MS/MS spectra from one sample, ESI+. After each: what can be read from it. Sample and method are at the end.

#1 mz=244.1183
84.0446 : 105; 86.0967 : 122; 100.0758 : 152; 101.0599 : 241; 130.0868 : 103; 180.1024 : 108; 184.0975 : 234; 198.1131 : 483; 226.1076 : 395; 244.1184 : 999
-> Composition C11H18NO5+; not identified further. tR 1.3 min.
Assigned peaks: 84.0446 C4H6NO+ (C7H12O4 lost) | 86.0967 C5H12N+ (C6H6O5 lost) | 100.0758 C5H10NO+ (C6H8O4 lost) | 101.0599 C5H9O2+ (C6H9NO3 lost) | 130.0868 C6H12NO2+ (C5H6O3 lost) | 180.1024 C10H14NO2+ (CH2O2 + H2O lost) | 184.0975 C9H14NO3+ (C2H4O2 lost) | 198.1131 C10H16NO3+ (CH2O2 lost) | 226.1076 C11H16NO4+ (H2O lost) | 244.1184 C11H18NO5+ precursor

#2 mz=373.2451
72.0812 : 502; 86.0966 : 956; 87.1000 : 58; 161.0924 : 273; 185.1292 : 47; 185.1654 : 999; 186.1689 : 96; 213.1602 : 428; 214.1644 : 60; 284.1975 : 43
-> C17H33N4O5+; most likely C17H32N4O5 as [M+H]+. No structure assigned. tR 1.2 min.
Assigned peaks: 72.0812 C4H10N+ | 86.0966 C5H12N+ | 161.0924 C6H13N2O3+ | 185.1292 C9H17N2O2+ (C8H16N2O3 lost) | 185.1654 C10H21N2O+ (C7H12N2O4 lost) | 213.1602 C11H21N2O2+ (C6H12N2O3 lost) | 284.1975 C14H26N3O3+ (C3H7NO2 lost)
Candidates for C17H32N4O5 [M+H]+, with the chance of each: CCC(C)C(NC(=O)C(N)C(C)C)C(=O)NC(C)C(=O)NC(C)C(=O)O (in silico) (0.15) | none of these (0.85)

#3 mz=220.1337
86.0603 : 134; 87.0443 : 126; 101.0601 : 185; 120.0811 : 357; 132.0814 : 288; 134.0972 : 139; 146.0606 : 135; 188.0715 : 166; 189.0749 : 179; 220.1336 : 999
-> Composition C13H18NO2+; not identified further. tR 1.1 min.
Assigned peaks: 86.0603 C4H8NO+ (C9H10O lost) | 87.0443 C4H7O2+ (C9H11N lost) | 101.0601 C5H9O2+ (C8H9N lost) | 120.0811 C8H10N+ (C5H8O2 lost) | 132.0814 C9H10N+ (C4H8O2 lost) | 134.0972 C9H12N+ (C4H6O2 lost) | 146.0606 C9H8NO+ (C4H10O lost) | 220.1336 C13H18NO2+ precursor
Candidates, with the chance of each: alminoprofen, C=C(C)CNc1ccc(C(C)C(=O)O)cc1 as [M+H]+ (0.21) | 5-[(2-hydroxy-2-phenylethyl)amino]pentanoic acid, O=C(O)CCCCNCC(O)c1ccccc1 as [M+H-H2O]+ (0.03) | none of these (0.76)

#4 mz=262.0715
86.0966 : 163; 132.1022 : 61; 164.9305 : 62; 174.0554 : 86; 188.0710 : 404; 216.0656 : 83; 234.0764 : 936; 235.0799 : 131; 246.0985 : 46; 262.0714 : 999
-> Best ion formula, uncertain: C13H12NO5+. tR 1.2 min.
Assigned peaks: 174.0554 C10H8NO2+ (C3H4O3 lost) | 188.0710 C11H10NO2+ (C2H2O3 lost) | 216.0656 C12H10NO3+ (CH2O2 lost) | 234.0764 C12H12NO4+ (CO lost) | 262.0714 C13H12NO5+ precursor

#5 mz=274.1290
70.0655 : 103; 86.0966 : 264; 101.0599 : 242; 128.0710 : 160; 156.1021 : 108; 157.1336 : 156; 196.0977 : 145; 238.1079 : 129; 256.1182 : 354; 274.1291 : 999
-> Composition C12H20NO6+; not identified further. tR 1.1 min.
Assigned peaks: 70.0655 C4H8N+ | 86.0966 C5H12N+ (C7H8O6 lost) | 101.0599 C5H9O2+ (C7H11NO4 lost) | 128.0710 C6H10NO2+ (C6H10O4 lost) | 156.1021 C8H14NO2+ (C4H6O4 lost) | 196.0977 C10H14NO3+ (C2H6O3 lost) | 238.1079 C12H16NO4+ (2 H2O lost) | 256.1182 C12H18NO5+ (H2O lost) | 274.1291 C12H20NO6+ precursor

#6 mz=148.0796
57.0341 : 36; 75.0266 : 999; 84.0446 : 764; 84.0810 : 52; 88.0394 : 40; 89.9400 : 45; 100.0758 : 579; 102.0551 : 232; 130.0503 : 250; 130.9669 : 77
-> C6H14NOS+; most likely C6H13NOS as [M+H]+. No structure assigned. tR 1.4 min.
Assigned peaks: 75.0266 C3H7S+ (C3H7NO lost) | 84.0446 C4H6NO+ (C2H8S lost) | 84.0810 C5H10N+ (CH4OS lost) | 100.0758 C5H10NO+ (CH4S lost)
Candidates for C6H13NOS [M+H]+, with the chance of each: N-(2-methylsulfanylethyl)propanamide, CCC(=O)NCCSC (in silico) (0.22) | none of these (0.78)

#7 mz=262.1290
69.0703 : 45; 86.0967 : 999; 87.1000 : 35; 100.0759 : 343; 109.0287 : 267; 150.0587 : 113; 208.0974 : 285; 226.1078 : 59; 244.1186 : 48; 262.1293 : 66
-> C11H20NO6+; most likely C11H19NO6 as [M+H]+. No structure assigned. tR 1.1 min.
Assigned peaks: 69.0703 C5H9+ (C6H11NO6 lost) | 86.0967 C5H12N+ (C6H8O6 lost) | 100.0759 C5H10NO+ (C6H10O5 lost) | 109.0287 C6H5O2+ (C5H15NO4 lost) | 208.0974 C11H14NO3+ (3 H2O lost) | 226.1078 C11H16NO4+ (2 H2O lost) | 244.1186 C11H18NO5+ (H2O lost) | 262.1293 C11H20NO6+ precursor
Candidates for C11H19NO6 [M+H]+, with the chance of each: CC(O)(CC(=O)O)CC(=O)NCCCCC(=O)O (in silico) (0.14) | none of these (0.86)

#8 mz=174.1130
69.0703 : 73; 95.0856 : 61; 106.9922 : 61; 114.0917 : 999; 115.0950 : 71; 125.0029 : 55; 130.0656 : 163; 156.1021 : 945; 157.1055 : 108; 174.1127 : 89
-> Composition C8H16NO3+; not identified further. tR 1.4 min.
Assigned peaks: 69.0703 C5H9+ (C3H7NO3 lost) | 95.0856 C7H11+ (CH5NO3 lost) | 114.0917 C6H12NO+ (C2H4O2 lost) | 156.1021 C8H14NO2+ (H2O lost) | 174.1127 C8H16NO3+ precursor

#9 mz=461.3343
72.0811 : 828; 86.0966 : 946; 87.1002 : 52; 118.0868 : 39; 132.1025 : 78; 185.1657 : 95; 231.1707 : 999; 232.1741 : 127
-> Composition C22H45N4O6+; not identified further. tR 0.9 min.
Assigned peaks: 72.0811 C4H10N+ | 86.0966 C5H12N+ | 132.1025 C6H14NO2+ | 185.1657 C10H21N2O+ | 231.1707 C11H23N2O3+

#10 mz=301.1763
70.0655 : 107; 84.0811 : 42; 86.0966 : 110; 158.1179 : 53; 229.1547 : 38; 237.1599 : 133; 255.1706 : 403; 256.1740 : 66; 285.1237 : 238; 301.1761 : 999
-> Composition C14H25N2O5+; not identified further. tR 1.4 min.
Assigned peaks: 70.0655 C4H8N+ | 84.0811 C5H10N+ | 86.0966 C5H12N+ | 158.1179 C8H16NO2+ (C6H9NO3 lost) | 229.1547 C11H21N2O3+ (C3H4O2 lost) | 237.1599 C13H21N2O2+ (CH2O2 + H2O lost) | 255.1706 C13H23N2O3+ (CH2O2 lost) | 301.1761 C14H25N2O5+ precursor
Candidates for C14H24N2O5 [M+H]+, with the chance of each: CC(C)CC(NC(C)C(=O)N1CCCC1C(=O)O)C(=O)O (0.11) | none of these (0.89)

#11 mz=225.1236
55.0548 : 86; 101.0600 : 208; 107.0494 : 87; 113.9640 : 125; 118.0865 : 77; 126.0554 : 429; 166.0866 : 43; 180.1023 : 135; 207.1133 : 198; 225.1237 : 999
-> Composition C11H17N2O3+; not identified further. tR 1.4 min.
Assigned peaks: 55.0548 C4H7+ (C7H10N2O3 lost) | 101.0600 C5H9O2+ (C6H8N2O lost) | 107.0494 C7H7O+ (C4H10N2O2 lost) | 118.0865 C5H12NO2+ (C6H5NO lost) | 126.0554 C6H8NO2+ (C5H9NO lost) | 166.0866 C9H12NO2+ (C2H5NO lost) | 180.1023 C10H14NO2+ (CH3NO lost) | 207.1133 C11H15N2O2+ (H2O lost) | 225.1237 C11H17N2O3+ precursor

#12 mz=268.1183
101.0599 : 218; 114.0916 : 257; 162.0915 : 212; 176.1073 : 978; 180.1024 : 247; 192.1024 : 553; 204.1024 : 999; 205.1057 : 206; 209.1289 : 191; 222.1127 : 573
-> Composition C13H18NO5+; not identified further. tR 1.2 min.
Assigned peaks: 101.0599 C5H9O2+ (C8H9NO3 lost) | 114.0916 C6H12NO+ (C7H6O4 lost) | 162.0915 C10H12NO+ (C3H6O4 lost) | 176.1073 C11H14NO+ (C2H4O4 lost) | 180.1024 C10H14NO2+ (C3H4O3 lost) | 192.1024 C11H14NO2+ (C2H4O3 lost) | 204.1024 C12H14NO2+ (CH2O2 + H2O lost) | 222.1127 C12H16NO3+ (CH2O2 lost)

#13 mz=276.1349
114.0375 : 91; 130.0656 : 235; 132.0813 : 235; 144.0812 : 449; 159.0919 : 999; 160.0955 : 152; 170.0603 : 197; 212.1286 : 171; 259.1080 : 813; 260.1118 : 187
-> Composition C14H18N3O3+; not identified further. tR 1.3 min.
Assigned peaks: 130.0656 C9H8N+ (C5H10N2O3 lost) | 132.0813 C9H10N+ (C5H8N2O3 lost) | 144.0812 C10H10N+ (C4H8N2O3 lost) | 159.0919 C10H11N2+ (C4H7NO3 lost) | 170.0603 C11H8NO+ (C3H10N2O2 lost) | 259.1080 C14H15N2O3+ (NH3 lost)

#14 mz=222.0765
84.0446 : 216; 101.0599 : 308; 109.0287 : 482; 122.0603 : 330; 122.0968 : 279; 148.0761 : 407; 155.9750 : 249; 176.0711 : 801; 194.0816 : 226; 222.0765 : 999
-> Composition C11H12NO4+; not identified further. tR 0.9 min.
Assigned peaks: 84.0446 C4H6NO+ (C7H6O3 lost) | 101.0599 C5H9O2+ (C6H3NO2 lost) | 109.0287 C6H5O2+ (C5H7NO2 lost) | 122.0603 C7H8NO+ (C4H4O3 lost) | 122.0968 C8H12N+ (C3O4 lost) | 148.0761 C9H10NO+ (C2H2O3 lost) | 176.0711 C10H10NO2+ (CH2O2 lost) | 194.0816 C10H12NO3+ (CO lost) | 222.0765 C11H12NO4+ precursor

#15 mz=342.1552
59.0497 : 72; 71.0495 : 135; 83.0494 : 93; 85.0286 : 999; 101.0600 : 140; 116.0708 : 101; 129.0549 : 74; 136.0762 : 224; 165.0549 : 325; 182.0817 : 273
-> Composition C16H24NO7+; not identified further. tR 1.0 min.
Assigned peaks: 59.0497 C3H7O+ | 71.0495 C4H7O+ | 83.0494 C5H7O+ | 85.0286 C4H5O2+ | 101.0600 C5H9O2+ | 116.0708 C5H10NO2+ | 129.0549 C6H9O3+ | 136.0762 C8H10NO+ | 165.0549 C9H9O3+ (C7H15NO4 lost) | 182.0817 C9H12NO3+ (C7H12O4 lost)

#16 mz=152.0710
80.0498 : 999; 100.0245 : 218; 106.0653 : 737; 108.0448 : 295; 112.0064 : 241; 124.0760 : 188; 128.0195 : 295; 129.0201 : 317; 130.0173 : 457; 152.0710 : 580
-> Composition C8H10NO2+; not identified further. Possibly formed in the source. tR 1.5 min.
Assigned peaks: 80.0498 C5H6N+ (C3H4O2 lost) | 106.0653 C7H8N+ (CH2O2 lost) | 108.0448 C6H6NO+ (C2H4O lost) | 124.0760 C7H10NO+ (CO lost) | 152.0710 C8H10NO2+ precursor

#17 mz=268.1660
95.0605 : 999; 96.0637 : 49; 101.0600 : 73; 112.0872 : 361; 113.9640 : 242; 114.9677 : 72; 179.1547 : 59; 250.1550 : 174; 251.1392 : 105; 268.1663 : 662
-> C13H22N3O3+; most likely C13H21N3O3 as [M+H]+. No structure assigned. tR 1.4 min.
Assigned peaks: 95.0605 C5H7N2+ (C8H15NO3 lost) | 101.0600 C5H9O2+ (C8H13N3O lost) | 112.0872 C5H10N3+ (C8H12O3 lost) | 179.1547 C11H19N2+ (C2H3NO3 lost) | 250.1550 C13H20N3O2+ (H2O lost) | 251.1392 C13H19N2O3+ (NH3 lost) | 268.1663 C13H22N3O3+ precursor
Candidates for C13H21N3O3 [M+H]+, with the chance of each: O=C(O)CCCCCCC(=O)NCCc1cnc[nH]1 (in silico) (0.18) | none of these (0.82)

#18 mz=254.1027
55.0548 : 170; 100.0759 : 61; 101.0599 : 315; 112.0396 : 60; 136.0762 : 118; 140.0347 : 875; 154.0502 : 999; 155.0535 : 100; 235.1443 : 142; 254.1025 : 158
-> Composition C12H16NO5+; not identified further. tR 1.1 min.
Assigned peaks: 55.0548 C4H7+ (C8H9NO5 lost) | 100.0759 C5H10NO+ (C7H6O4 lost) | 101.0599 C5H9O2+ (C7H7NO3 lost) | 112.0396 C5H6NO2+ (C7H10O3 lost) | 136.0762 C8H10NO+ (C4H6O4 lost) | 140.0347 C6H6NO3+ (C6H10O2 lost) | 154.0502 C7H8NO3+ (C5H8O2 lost) | 254.1025 C12H16NO5+ precursor

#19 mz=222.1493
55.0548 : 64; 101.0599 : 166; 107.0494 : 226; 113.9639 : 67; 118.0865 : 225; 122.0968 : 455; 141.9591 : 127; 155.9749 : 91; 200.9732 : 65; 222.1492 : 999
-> Composition C13H20NO2+; not identified further. tR 1.4 min.
Assigned peaks: 55.0548 C4H7+ (C9H13NO2 lost) | 101.0599 C5H9O2+ (C8H11N lost) | 107.0494 C7H7O+ (C6H13NO lost) | 118.0865 C5H12NO2+ (C8H8 lost) | 122.0968 C8H12N+ (C5H8O2 lost) | 222.1492 C13H20NO2+ precursor

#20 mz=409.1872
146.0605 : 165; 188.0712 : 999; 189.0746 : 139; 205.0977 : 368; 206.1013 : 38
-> Composition C22H25N4O4+; not identified further. tR 1.1 min.
Assigned peaks: 146.0605 C9H8NO+ | 188.0712 C11H10NO2+ | 205.0977 C11H13N2O2+
Candidates for C11H12N2O2 [2M+H]+, with the chance of each: Tryptophan, NC(Cc1c[nH]c2ccccc12)C(=O)O (0.30) | none of these (0.70)

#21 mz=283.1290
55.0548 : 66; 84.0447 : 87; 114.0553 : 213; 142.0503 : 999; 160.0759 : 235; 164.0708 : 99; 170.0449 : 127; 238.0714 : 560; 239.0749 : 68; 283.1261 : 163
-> Composition C13H19N2O5+; not identified further. tR 1.0 min.
Assigned peaks: 55.0548 C4H7+ | 84.0447 C4H6NO+ (C9H13NO4 lost) | 114.0553 C5H8NO2+ (C8H11NO3 lost) | 142.0503 C6H8NO3+ (C7H11NO2 lost) | 160.0759 C10H10NO+ (C3H9NO4 lost) | 164.0708 C9H10NO2+ (C4H9NO3 lost) | 170.0449 C7H8NO4+ (C6H11NO lost) | 238.0714 C11H12NO5+ (C2H7N lost)

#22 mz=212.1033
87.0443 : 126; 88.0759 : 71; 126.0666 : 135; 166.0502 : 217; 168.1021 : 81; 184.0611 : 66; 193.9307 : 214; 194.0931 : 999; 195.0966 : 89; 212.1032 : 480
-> C9H14N3O3+; most likely C9H13N3O3 as [M+H]+. No structure assigned. tR 1.0 min.
Assigned peaks: 87.0443 C4H7O2+ (C5H7N3O lost) | 88.0759 C4H10NO+ (C5H4N2O2 lost) | 126.0666 C5H8N3O+ (C4H6O2 lost) | 166.0502 C8H8NO3+ (CH6N2 lost) | 194.0931 C9H12N3O2+ (H2O lost) | 212.1032 C9H14N3O3+ precursor

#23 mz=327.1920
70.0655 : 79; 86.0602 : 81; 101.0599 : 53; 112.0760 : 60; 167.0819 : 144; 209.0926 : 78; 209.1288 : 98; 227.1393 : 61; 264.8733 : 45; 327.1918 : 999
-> C16H27N2O5+; most likely C16H26N2O5 as [M+H]+. No structure assigned. tR 1.0 min.
Assigned peaks: 70.0655 C4H8N+ | 86.0602 C4H8NO+ | 101.0599 C5H9O2+ | 112.0760 C6H10NO+ | 167.0819 C8H11N2O2+ (C8H16O3 lost) | 209.0926 C10H13N2O3+ (C6H14O2 lost) | 209.1288 C11H17N2O2+ (C5H10O3 lost) | 227.1393 C11H19N2O3+ (C5H8O2 lost) | 327.1918 C16H27N2O5+ precursor
Candidates for C16H26N2O5 [M+H]+, with the chance of each: CC(C)(C)OC(=O)N1CCCC(C(=O)N2CCCC2C(=O)O)C1 (0.43) | none of these (0.57)

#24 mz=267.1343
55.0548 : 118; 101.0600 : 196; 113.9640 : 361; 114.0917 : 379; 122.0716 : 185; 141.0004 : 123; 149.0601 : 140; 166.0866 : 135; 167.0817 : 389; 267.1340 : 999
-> Composition C13H19N2O4+; not identified further. tR 1.1 min.
Assigned peaks: 55.0548 C4H7+ | 101.0600 C5H9O2+ (C8H10N2O2 lost) | 114.0917 C6H12NO+ (C7H7NO3 lost) | 149.0601 C9H9O2+ (C4H10N2O2 lost) | 166.0866 C9H12NO2+ (C4H7NO2 lost) | 167.0817 C8H11N2O2+ (C5H8O2 lost) | 267.1340 C13H19N2O4+ precursor

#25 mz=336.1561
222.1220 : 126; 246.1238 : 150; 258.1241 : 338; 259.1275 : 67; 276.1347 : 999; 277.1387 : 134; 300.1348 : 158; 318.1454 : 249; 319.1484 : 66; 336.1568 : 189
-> C16H22N3O5+; most likely C16H21N3O5 as [M+H]+. No structure assigned. tR 1.3 min.
Assigned peaks: 246.1238 C13H16N3O2+ (C3H6O3 lost) | 258.1241 C14H16N3O2+ (C2H6O3 lost) | 276.1347 C14H18N3O3+ (C2H4O2 lost) | 300.1348 C16H18N3O3+ (2 H2O lost) | 318.1454 C16H20N3O4+ (H2O lost) | 336.1568 C16H22N3O5+ precursor

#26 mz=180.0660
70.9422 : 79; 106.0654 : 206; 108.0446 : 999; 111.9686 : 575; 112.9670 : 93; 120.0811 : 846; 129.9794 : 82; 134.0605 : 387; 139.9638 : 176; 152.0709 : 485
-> Composition C9H10NO3+; not identified further. tR 1.5 min.
Assigned peaks: 106.0654 C7H8N+ (C2H2O3 lost) | 108.0446 C6H6NO+ (C3H4O2 lost) | 134.0605 C8H8NO+ (CH2O2 lost) | 152.0709 C8H10NO2+ (CO lost)
Candidates, with the chance of each: 2-[2-formyl-5-(hydroxymethyl)pyrrol-1-yl]propanoic acid, CC(C(=O)O)n1c(C=O)ccc1CO as [M+H-H2O]+ (in silico) (0.12) | CC1C(=O)OCc2ccc(C=O)n21 as [M+H]+ (0.08) | none of these (0.80)

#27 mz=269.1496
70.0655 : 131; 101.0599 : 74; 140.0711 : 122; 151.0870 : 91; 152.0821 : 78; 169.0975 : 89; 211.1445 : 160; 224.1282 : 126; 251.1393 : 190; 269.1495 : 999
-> Best ion formula, uncertain: C13H21N2O4+. This ion alone may not settle the call. tR 0.9 min.
Assigned peaks: 70.0655 C4H8N+ (C9H13NO4 lost) | 101.0599 C5H9O2+ (C8H12N2O2 lost) | 140.0711 C7H10NO2+ (C6H11NO2 lost) | 151.0870 C8H11N2O+ (C5H10O3 lost) | 169.0975 C8H13N2O2+ (C5H8O2 lost) | 211.1445 C11H19N2O2+ (C2H2O2 lost) | 224.1282 C12H18NO3+ (CH3NO lost) | 251.1393 C13H19N2O3+ (H2O lost) | 269.1495 C13H21N2O4+ precursor

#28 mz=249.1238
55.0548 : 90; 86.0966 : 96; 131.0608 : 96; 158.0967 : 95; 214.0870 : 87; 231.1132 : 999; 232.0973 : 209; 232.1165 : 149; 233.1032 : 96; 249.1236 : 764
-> Composition C13H17N2O3+; not identified further. tR 1.3 min.
Assigned peaks: 55.0548 C4H7+ (C9H10N2O3 lost) | 86.0966 C5H12N+ (C8H5NO3 lost) | 131.0608 C8H7N2+ (C5H10O3 lost) | 158.0967 C11H12N+ (C2H5NO3 lost) | 214.0870 C13H12NO2+ (H2O + NH3 lost) | 231.1132 C13H15N2O2+ (H2O lost) | 232.0973 C13H14NO3+ (NH3 lost) | 249.1236 C13H17N2O3+ precursor

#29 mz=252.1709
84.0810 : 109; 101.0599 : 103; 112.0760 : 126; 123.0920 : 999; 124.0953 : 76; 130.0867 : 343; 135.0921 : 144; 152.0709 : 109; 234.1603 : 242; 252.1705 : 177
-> Composition C13H22N3O2+; not identified further. tR 1.4 min.
Assigned peaks: 84.0810 C5H10N+ (C8H12N2O2 lost) | 101.0599 C5H9O2+ (C8H13N3 lost) | 112.0760 C6H10NO+ (C7H12N2O lost) | 123.0920 C7H11N2+ (C6H11NO2 lost) | 130.0867 C6H12NO2+ (C7H10N2 lost) | 135.0921 C8H11N2+ (C5H11NO2 lost) | 152.0709 C8H10NO2+ (C5H12N2 lost) | 234.1603 C13H20N3O+ (H2O lost) | 252.1705 C13H22N3O2+ precursor

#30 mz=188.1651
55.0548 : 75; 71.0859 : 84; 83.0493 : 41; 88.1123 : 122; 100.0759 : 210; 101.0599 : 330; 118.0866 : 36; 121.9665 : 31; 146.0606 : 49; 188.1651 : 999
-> C10H22NO2+; most likely C10H21NO2 as [M+H]+. No structure assigned. tR 1.2 min.
Assigned peaks: 55.0548 C4H7+ (C6H15NO2 lost) | 71.0859 C5H11+ (C5H11NO2 lost) | 83.0493 C5H7O+ (C5H15NO lost) | 88.1123 C5H14N+ (C5H8O2 lost) | 100.0759 C5H10NO+ (C5H12O lost) | 101.0599 C5H9O2+ (C5H13N lost) | 118.0866 C5H12NO2+ (C5H10 lost) | 188.1651 C10H22NO2+ precursor

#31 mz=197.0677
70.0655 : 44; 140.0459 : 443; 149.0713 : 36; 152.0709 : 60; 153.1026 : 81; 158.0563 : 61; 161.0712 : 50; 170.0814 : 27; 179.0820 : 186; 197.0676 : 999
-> C7H9N4O3+; most likely C7H8N4O3 as [M+H]+. No structure assigned. tR 0.9 min.
Assigned peaks: 70.0655 C4H8N+ (C3HN3O3 lost) | 140.0459 C5H6N3O2+ (C2H3NO lost) | 158.0563 C5H8N3O3+ (C2HN lost) | 197.0676 C7H9N4O3+ precursor
Candidates for C7H8N4O3 [M+H]+, with the chance of each: 1,7-dimethyluric acid, Cn1c(=O)[nH]c2[nH]c(=O)n(C)c2c1=O (0.28) | 1,9-dimethyluric acid, Cn1c(=O)[nH]c2c([nH]c(=O)n2C)c1=O (0.04) | 1,3-dimethyluric acid, Cn1c(=O)c2[nH]c(=O)[nH]c2n(C)c1=O (0.04) | none of these (0.64)

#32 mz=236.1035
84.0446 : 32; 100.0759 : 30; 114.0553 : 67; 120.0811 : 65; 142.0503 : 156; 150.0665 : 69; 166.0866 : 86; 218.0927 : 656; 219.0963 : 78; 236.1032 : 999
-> C11H14N3O3+; most likely C11H13N3O3 as [M+H]+. No structure assigned. tR 1.1 min.
Assigned peaks: 84.0446 C4H6NO+ (C7H8N2O2 lost) | 100.0759 C5H10NO+ (C6H4N2O2 lost) | 114.0553 C5H8NO2+ (C6H6N2O lost) | 120.0811 C8H10N+ (C3H4N2O3 lost) | 142.0503 C6H8NO3+ (C5H6N2 lost) | 150.0665 C7H8N3O+ (C4H6O2 lost) | 166.0866 C9H12NO2+ (C2H2N2O lost) | 218.0927 C11H12N3O2+ (H2O lost) | 236.1032 C11H14N3O3+ precursor
Candidates for C11H13N3O3 [M+H]+, with the chance of each: 4-[(2-oxo-1,3-dihydrobenzimidazol-5-yl)amino]butanoic acid, O=C(O)CCCNc1ccc2[nH]c(=O)[nH]c2c1 (0.17) | none of these (0.83)

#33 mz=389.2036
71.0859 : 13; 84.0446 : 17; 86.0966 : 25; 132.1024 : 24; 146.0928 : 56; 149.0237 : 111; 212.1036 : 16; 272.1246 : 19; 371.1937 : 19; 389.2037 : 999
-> C16H29N4O7+; most likely C16H28N4O7 as [M+H]+. No structure assigned. tR 1.1 min.
Assigned peaks: 71.0859 C5H11+ | 84.0446 C4H6NO+ | 86.0966 C5H12N+ | 132.1024 C6H14NO2+ | 146.0928 C5H12N3O2+ | 149.0237 C8H5O3+ | 212.1036 C9H14N3O3+ (C7H15NO4 lost) | 272.1246 C11H18N3O5+ (C5H11NO2 lost) | 371.1937 C16H27N4O6+ (H2O lost) | 389.2037 C16H29N4O7+ precursor

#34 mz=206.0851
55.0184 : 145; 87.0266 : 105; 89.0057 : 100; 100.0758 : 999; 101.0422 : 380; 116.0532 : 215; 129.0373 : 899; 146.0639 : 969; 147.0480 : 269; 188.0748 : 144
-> C8H16NO3S+; most likely C8H15NO3S as [M+H]+. No structure assigned. tR 1.4 min.
Assigned peaks: 55.0184 C3H3O+ (C5H13NO2S lost) | 87.0266 C4H7S+ (C4H9NO3 lost) | 89.0057 C3H5OS+ (C5H11NO2 lost) | 100.0758 C5H10NO+ (C3H6O2S lost) | 101.0422 C5H9S+ (C3H7NO3 lost) | 116.0532 C5H10NS+ (C3H6O3 lost) | 129.0373 C6H9OS+ (C2H7NO2 lost) | 146.0639 C6H12NOS+ (C2H4O2 lost) | 147.0480 C6H11O2S+ (C2H5NO lost) | 188.0748 C8H14NO2S+ (H2O lost)
Candidates for C8H15NO3S [M+H]+, with the chance of each: 3-[(2R)-2-acetamidopropyl]sulfanylpropanoic acid, CC(=O)NC(C)CSCCC(=O)O (0.12) | 3-(3-acetamidopropylsulfanyl)propanoic acid, CC(=O)NCCCSCCC(=O)O (0.08) | none of these (0.80)

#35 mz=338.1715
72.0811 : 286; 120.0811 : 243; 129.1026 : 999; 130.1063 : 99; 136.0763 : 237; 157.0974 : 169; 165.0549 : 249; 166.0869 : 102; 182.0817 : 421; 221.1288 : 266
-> C16H24N3O5+; most likely C16H23N3O5 as [M+H]+. No structure assigned. tR 1.2 min.
Assigned peaks: 72.0811 C4H10N+ | 120.0811 C8H10N+ | 129.1026 C6H13N2O+ | 136.0763 C8H10NO+ | 157.0974 C7H13N2O2+ (C9H11NO3 lost) | 165.0549 C9H9O3+ (C7H15N3O2 lost) | 166.0869 C9H12NO2+ (C7H12N2O3 lost) | 182.0817 C9H12NO3+ (C7H12N2O2 lost) | 221.1288 C12H17N2O2+ (C4H7NO3 lost)
Candidates for C16H23N3O5 [M+H]+, with the chance of each: Gly-Val-Tyr, CC(C)C(NC(=O)CN)C(=O)NC(Cc1ccc(O)cc1)C(=O)O (0.19) | Val-Gly-Tyr, CC(C)C(N)C(=O)NCC(=O)NC(Cc1ccc(O)cc1)C(=O)O (0.04) | none of these (0.77)

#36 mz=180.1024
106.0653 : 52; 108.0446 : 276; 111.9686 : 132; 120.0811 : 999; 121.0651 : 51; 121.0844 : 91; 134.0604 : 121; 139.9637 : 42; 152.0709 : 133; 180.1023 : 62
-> Best structure, with high confidence: Methyl l-phenylalaninate, COC(=O)C(N)Cc1ccccc1 (C10H13NO2, [M+H]+). tR 1.5 min.
Assigned peaks: 106.0653 C7H8N+ (C3H6O2 lost) | 108.0446 C6H6NO+ (C4H8O lost) | 120.0811 C8H10N+ phenylalanine immonium | 121.0651 C8H9O+ (C2H5NO lost) | 134.0604 C8H8NO+ (C2H6O lost) | 152.0709 C8H10NO2+ (C2H4 lost) | 180.1023 C10H14NO2+ precursor
Candidates for C10H13NO2 [M+H]+, with the chance of each: Methyl l-phenylalaninate, COC(=O)C(N)Cc1ccccc1 (0.93) | none of these (0.07)

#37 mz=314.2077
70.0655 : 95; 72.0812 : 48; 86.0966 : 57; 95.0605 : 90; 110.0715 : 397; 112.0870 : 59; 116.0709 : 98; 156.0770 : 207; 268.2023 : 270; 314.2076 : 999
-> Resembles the [M+H]+ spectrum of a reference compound (CCCCCCCCC(=O)NC(Cc1c[nH]cn1)C(=O)O, m/z 296.1969); the precursor differs by +H2O. That gives C15H28N3O4+. Treat the relationship as a lead only. tR 1.1 min.
Assigned peaks: 70.0655 C4H8N+ | 72.0812 C4H10N+ | 86.0966 C5H12N+ | 95.0605 C5H7N2+ | 110.0715 C5H8N3+ | 112.0870 C5H10N3+ | 116.0709 C5H10NO2+ (C10H18N2O2 lost) | 156.0770 C6H10N3O2+ (C9H18O2 lost) | 268.2023 C14H26N3O2+ (CH2O2 lost) | 314.2076 C15H28N3O4+ precursor

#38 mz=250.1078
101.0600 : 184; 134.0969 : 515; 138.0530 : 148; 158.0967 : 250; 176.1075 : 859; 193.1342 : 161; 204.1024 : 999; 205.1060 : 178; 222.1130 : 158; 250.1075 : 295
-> Composition C13H16NO4+; not identified further. tR 1.2 min.
Assigned peaks: 101.0600 C5H9O2+ (C8H7NO2 lost) | 134.0969 C9H12N+ (C4H4O4 lost) | 158.0967 C11H12N+ (C2H4O4 lost) | 176.1075 C11H14NO+ (C2H2O3 lost) | 204.1024 C12H14NO2+ (CH2O2 lost) | 222.1130 C12H16NO3+ (CO lost) | 250.1075 C13H16NO4+ precursor

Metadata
Species: Homo sapiens
Instrument: Q Exactive
Study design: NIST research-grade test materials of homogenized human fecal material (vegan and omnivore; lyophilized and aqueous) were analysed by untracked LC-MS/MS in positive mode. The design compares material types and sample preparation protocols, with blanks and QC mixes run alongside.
Treatment: vegan diet
Material: feces
Extract: methanol-water (1:1)
Material form: aqueous
Method: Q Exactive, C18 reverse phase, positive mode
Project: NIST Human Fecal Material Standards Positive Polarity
